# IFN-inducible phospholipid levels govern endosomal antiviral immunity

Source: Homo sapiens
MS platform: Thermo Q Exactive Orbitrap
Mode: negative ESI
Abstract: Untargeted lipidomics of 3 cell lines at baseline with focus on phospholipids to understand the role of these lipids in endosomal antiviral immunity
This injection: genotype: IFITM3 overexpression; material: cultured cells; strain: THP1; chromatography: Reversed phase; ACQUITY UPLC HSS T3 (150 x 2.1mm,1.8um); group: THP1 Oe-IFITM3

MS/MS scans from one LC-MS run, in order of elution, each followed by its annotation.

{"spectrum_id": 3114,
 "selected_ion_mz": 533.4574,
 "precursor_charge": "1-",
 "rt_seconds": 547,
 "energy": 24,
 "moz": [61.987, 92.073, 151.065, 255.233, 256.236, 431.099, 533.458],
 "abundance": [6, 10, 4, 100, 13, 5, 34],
 "ann": ["", "", "", "C16H31O2-", "", "", "precursor"]}
Interpretation: Ion formula C32H62NaO4-; adduct and structure open. This ion alone may not settle the call.

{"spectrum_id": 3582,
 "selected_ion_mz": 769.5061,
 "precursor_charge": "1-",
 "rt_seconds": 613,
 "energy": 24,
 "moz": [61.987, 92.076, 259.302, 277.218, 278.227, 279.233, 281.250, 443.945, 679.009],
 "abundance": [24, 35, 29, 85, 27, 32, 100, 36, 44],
 "ann": ["", "", "", "C18H29O2-", "", "C18H31O2-", "C18H33O2-", "", ""]}
Interpretation: Ion formula C42H74O10P-; adduct and structure open. Likely class: Glycerophospholipids.

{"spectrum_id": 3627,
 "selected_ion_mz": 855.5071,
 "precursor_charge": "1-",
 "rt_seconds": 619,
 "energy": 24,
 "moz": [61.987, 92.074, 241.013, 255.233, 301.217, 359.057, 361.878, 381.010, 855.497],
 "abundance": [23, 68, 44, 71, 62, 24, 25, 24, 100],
 "ann": ["", "", "C6H10O8P-", "C16H31O2-", "C20H29O2-", "C21H11O6-", "", "", "precursor"]}
Interpretation: Lipid: PI 16:0_20:5 (C45H77O13P, [M-H]-).

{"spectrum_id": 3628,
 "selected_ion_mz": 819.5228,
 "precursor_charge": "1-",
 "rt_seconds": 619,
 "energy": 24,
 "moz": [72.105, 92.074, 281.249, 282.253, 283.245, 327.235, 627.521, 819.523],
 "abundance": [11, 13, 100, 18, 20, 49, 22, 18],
 "ann": ["", "", "C18H33O2-", "", "C21H31-", "", "C37H71O7-", "precursor"]}
Interpretation: Likely formula C46H77O10P ([M-H]-, ion C46H76O10P-). Likely class: Glycerophospholipids.

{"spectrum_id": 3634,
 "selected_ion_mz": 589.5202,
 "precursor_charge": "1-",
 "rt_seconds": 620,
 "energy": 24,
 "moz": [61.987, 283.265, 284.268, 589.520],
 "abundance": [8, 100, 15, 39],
 "ann": ["", "C18H35O2-", "", "precursor"]}
Interpretation: Ion formula C36H70NaO4-; adduct and structure open. This ion alone may not settle the call.

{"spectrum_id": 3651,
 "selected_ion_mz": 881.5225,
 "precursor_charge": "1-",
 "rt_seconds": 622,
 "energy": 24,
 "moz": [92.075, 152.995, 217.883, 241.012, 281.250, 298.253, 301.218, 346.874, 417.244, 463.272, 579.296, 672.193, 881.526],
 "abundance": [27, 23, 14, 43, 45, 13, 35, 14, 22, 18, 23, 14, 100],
 "ann": ["", "", "", "C6H10O8P-", "C18H33O2-", "", "C20H29O2-", "", "C28H33O3-", "C26H39O7-", "C27H48O11P-", "", "precursor"]}
Interpretation: Lipid: PI 18:1_20:5 (C47H79O13P, [M-H]-). Double-bond positions are not determined.

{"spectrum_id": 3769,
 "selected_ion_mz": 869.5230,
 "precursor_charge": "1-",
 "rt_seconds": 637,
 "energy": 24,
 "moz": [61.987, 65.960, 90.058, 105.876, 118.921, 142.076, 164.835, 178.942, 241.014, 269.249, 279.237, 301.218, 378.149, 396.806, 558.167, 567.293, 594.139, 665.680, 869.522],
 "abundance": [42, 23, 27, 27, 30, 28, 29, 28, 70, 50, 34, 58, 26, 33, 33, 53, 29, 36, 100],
 "ann": ["", "", "", "", "", "", "", "", "", "C17H33O2-", "", "C20H29O2-", "C23H22O5-•", "", "", "", "", "", "precursor"]}
Interpretation: Head-group and chain ions give phosphatidylinositol: PI 17:0_20:5, C46H79O13P, [M-H]-.

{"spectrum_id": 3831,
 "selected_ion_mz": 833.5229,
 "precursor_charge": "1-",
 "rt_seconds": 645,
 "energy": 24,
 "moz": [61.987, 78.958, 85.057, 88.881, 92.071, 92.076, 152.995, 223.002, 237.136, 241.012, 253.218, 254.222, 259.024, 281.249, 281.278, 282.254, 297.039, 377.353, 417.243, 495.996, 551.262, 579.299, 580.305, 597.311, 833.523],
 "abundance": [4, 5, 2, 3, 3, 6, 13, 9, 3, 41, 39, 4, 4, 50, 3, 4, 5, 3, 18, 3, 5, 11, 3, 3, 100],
 "ann": ["", "", "", "", "", "", "", "C6H8O7P-", "C10H21O6-", "C6H10O8P-", "C16H29O2-", "", "C6H12O9P-", "C18H33O2-", "", "", "C9H14O9P-", "", "C28H33O3-", "", "C25H44O11P-", "", "", "", "precursor"]}
Interpretation: PI 16:1_18:1, C43H79O13P, [M-H]-; phosphatidylinositol by its class-specific fragments. Chain lengths come from the fragments; sn-positions and double-bond positions are open.

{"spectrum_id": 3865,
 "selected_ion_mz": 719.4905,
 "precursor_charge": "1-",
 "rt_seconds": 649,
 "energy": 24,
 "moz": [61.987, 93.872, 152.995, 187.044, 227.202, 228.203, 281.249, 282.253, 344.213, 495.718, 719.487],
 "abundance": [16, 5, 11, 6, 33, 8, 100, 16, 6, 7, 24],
 "ann": ["", "", "C3H6O5P-", "", "C14H27O2-", "", "C18H33O2-", "", "", "", "precursor"]}
Interpretation: Head-group and chain ions give phosphatidylglycerol (or its isomer BMP): PG 14:0_18:1, C38H73O10P, [M-H]-. Double-bond positions are not determined.

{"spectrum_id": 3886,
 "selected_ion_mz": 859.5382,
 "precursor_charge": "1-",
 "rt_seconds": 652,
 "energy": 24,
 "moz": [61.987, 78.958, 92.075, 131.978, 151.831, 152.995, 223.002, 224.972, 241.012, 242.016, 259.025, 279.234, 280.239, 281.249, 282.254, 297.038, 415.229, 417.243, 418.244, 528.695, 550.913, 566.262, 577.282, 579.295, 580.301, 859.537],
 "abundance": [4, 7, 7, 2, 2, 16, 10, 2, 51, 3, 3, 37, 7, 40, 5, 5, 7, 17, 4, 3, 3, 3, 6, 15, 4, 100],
 "ann": ["", "", "", "", "", "", "C6H8O7P-", "", "C6H10O8P-", "", "C13H7O6-", "C18H31O2-", "", "C18H33O2-", "", "C9H14O9P-", "C28H31O3-", "C21H38O6P-", "", "", "", "", "", "C27H48O11P-", "", "precursor"]}
Interpretation: Fragments are those of a phosphatidylinositol. Mass fits PI 18:1_18:2, C45H81O13P, as [M-H]-. Double-bond positions are not determined.

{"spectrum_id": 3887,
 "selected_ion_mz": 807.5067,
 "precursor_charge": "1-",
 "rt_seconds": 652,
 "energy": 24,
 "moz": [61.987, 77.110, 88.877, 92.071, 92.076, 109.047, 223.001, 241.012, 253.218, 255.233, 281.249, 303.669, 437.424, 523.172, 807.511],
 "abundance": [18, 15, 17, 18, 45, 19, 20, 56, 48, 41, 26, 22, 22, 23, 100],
 "ann": ["", "", "", "", "", "", "", "C6H10O8P-", "C16H29O2-", "C16H31O2-", "C18H33O2-", "", "", "", "precursor"]}
Interpretation: Fragments are those of a phosphatidylinositol. Mass fits PI 16:0_16:1, C41H77O13P, as [M-H]-.

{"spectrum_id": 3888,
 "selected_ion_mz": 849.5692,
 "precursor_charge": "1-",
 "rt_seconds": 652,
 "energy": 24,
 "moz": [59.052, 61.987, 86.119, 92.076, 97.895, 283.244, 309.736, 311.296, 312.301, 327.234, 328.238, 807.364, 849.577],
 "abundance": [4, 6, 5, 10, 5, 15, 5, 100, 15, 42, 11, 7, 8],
 "ann": ["", "", "", "", "", "C21H31-", "", "C20H39O2-", "", "C22H31O2-", "", "", "precursor"]}
Interpretation: Likely formula C48H83O10P ([M-H]-, ion C48H82O10P-). Likely class: Glycerophospholipids.

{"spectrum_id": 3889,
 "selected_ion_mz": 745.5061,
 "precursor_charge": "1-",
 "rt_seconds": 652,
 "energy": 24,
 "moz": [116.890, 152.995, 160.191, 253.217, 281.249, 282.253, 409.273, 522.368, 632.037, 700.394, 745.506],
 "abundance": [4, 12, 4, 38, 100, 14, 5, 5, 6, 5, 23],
 "ann": ["", "C3H6O5P-", "", "C16H29O2-", "C18H33O2-", "", "C20H42O6P-", "", "", "", "precursor"]}
Interpretation: [M-H]- of PG 16:1_18:1, C40H75O10P (rule-based lipid annotation). Chain lengths come from the fragments; sn-positions and double-bond positions are open.

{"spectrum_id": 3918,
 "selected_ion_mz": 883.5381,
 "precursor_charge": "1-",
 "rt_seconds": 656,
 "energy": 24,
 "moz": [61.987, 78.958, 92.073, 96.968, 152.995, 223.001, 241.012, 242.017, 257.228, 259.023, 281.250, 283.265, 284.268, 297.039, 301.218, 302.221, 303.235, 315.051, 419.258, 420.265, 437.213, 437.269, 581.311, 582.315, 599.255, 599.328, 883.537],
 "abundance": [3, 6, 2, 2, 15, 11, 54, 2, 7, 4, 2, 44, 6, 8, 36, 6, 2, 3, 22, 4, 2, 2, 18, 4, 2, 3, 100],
 "ann": ["", "", "", "", "C3H6O5P-", "C6H8O7P-", "C6H10O8P-", "", "C19H29-", "C6H12O9P-", "", "C18H35O2-", "", "C9H14O9P-", "C20H29O2-", "", "", "C16H11O7-", "C21H40O6P-", "", "C30H29O3-", "", "C27H50O11P-", "", "", "", "precursor"]}
Interpretation: Level 3: PI 18:0_20:5 | C47H81O13P | [M-H]-. Chain lengths come from the fragments; sn-positions and double-bond positions are open.

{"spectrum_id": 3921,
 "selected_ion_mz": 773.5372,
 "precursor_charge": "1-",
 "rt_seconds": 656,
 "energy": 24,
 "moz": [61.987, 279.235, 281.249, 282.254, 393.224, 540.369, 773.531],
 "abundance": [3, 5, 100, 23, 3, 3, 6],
 "ann": ["", "", "C18H33O2-", "", "", "", "precursor"]}
Interpretation: Lipid: PG 18:1_18:1 (C42H79O10P, [M-H]-). Chain lengths come from the fragments; sn-positions and double-bond positions are open.

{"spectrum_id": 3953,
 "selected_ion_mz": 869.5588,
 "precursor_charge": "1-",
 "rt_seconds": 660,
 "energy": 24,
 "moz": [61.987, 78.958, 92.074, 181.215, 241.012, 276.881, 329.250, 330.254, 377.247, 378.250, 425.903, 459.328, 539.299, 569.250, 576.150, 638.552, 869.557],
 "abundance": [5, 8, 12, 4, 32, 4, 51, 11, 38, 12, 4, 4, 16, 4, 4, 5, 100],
 "ann": ["", "", "", "", "C6H10O8P-", "", "C22H33O2-", "", "C19H38O5P-", "", "", "C32H43O2-", "C25H48O10P-", "", "", "", "precursor"]}
Interpretation: Likely formula C47H83O12P ([M-H]-, ion C47H82O12P-). Likely class: Glycerophospholipids.

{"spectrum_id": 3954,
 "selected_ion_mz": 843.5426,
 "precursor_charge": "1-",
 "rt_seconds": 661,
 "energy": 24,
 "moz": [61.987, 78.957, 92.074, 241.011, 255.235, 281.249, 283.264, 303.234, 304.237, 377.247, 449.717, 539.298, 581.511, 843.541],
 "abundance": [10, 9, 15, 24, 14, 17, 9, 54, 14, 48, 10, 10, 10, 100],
 "ann": ["", "", "", "C6H10O8P-", "", "C18H33O2-", "", "C20H31O2-", "", "C19H38O5P-", "", "", "C43H65-", "precursor"]}
Interpretation: Ion formula C45H80O12P-; adduct and structure open. Likely class: Glycerophospholipids.

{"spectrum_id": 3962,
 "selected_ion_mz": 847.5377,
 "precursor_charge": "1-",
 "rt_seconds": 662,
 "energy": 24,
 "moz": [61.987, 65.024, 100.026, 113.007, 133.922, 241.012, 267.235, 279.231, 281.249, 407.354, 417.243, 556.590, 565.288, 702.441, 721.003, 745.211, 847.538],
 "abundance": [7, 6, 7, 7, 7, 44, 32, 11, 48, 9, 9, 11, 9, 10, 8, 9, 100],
 "ann": ["", "CH5O3-", "", "", "", "C6H10O8P-", "", "", "C18H33O2-", "C26H47O3-", "C21H38O6P-", "", "", "", "", "", "precursor"]}
Interpretation: phosphatidylinositol; PI 17:1_18:1; C44H81O13P; [M-H]-. Chain lengths come from the fragments; sn-positions and double-bond positions are open.

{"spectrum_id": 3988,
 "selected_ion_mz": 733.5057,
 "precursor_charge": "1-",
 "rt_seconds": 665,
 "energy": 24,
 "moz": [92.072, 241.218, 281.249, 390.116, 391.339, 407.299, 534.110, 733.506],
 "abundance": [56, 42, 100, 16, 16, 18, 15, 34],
 "ann": ["", "C15H29O2-", "C18H33O2-", "", "", "", "", "precursor"]}
Interpretation: Likely formula C39H75O10P ([M-H]-, ion C39H74O10P-). Likely class: Glycerophospholipids.

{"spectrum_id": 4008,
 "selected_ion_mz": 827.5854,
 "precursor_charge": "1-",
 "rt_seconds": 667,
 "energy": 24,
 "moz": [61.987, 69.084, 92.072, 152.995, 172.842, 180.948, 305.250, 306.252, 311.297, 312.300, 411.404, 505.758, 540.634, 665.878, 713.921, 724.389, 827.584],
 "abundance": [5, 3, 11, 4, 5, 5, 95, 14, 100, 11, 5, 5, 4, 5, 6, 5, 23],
 "ann": ["", "", "", "", "", "", "C20H33O2-", "", "C20H39O2-", "", "", "", "", "", "", "", "precursor"]}
Interpretation: Head-group and chain ions give phosphatidylglycerol (or its isomer BMP): PG 20:0_20:3, C46H85O10P, [M-H]-.

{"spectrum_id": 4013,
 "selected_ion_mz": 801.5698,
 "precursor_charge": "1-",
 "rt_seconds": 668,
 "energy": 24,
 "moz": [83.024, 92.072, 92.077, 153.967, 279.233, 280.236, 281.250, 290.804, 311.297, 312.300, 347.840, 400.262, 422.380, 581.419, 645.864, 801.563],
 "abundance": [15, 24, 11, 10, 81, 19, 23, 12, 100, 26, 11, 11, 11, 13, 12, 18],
 "ann": ["", "", "", "", "C18H31O2-", "", "", "", "C20H39O2-", "", "", "C25H36O4-•", "", "C30H62O8P-", "", "precursor"]}
Interpretation: Likely formula C44H83O10P ([M-H]-, ion C44H82O10P-). Likely class: Glycerophospholipids.

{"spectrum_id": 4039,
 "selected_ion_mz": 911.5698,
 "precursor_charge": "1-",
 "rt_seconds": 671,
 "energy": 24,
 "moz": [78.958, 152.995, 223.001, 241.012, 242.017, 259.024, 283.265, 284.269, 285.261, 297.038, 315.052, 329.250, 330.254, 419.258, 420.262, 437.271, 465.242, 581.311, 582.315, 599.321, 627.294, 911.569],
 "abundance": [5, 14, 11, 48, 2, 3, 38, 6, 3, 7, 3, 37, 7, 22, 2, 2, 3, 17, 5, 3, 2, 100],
 "ann": ["", "C3H6O5P-", "C6H8O7P-", "C6H10O8P-", "", "C6H12O9P-", "C18H35O2-", "", "", "C9H14O9P-", "C16H11O7-", "C22H33O2-", "", "C21H40O6P-", "", "", "C25H38O6P-", "C27H50O11P-", "", "C27H52O12P-", "C31H48O11P-", "precursor"]}
Interpretation: Fragments are those of a phosphatidylinositol. Mass fits PI 18:0_22:5, C49H85O13P, as [M-H]-. Double-bond positions are not determined.
